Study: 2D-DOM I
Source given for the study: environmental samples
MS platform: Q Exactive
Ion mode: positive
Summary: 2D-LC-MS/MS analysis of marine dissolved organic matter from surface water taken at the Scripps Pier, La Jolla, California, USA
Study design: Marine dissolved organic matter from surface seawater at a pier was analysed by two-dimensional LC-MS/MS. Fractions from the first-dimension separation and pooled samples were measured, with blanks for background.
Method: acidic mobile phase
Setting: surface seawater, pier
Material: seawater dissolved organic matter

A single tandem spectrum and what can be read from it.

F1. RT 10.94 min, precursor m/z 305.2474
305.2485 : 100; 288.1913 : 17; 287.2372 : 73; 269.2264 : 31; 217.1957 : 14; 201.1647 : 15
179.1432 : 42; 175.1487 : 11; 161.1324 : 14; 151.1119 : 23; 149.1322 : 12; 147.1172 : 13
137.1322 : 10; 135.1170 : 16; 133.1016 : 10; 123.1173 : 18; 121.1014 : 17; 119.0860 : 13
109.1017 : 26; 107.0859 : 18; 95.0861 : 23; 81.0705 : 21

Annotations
F1 (305.2474): The ion is C20H33O2+. Confidence 1.00.
Peak assignments: 305.2485 precursor; 287.2372 C20H31O+ loss of H2O; 269.2264 C20H29+ loss of 2 H2O; 217.1957 C16H25+ loss of C4H8O2; 201.1647 C15H21+; 179.1432 C12H19O+; 175.1487 C13H19+; 161.1324 C12H17+; 151.1119 C10H15O+; 149.1322 C11H17+; 147.1172 C11H15+; 137.1322 C10H17+; 135.1170 C10H15+; 133.1016 C10H13+; 123.1173 C9H15+; 121.1014 C9H13+; 119.0860 C9H11+; 109.1017 C8H13+; 107.0859 C8H11+; 95.0861 C7H11+; 81.0705 C6H9+
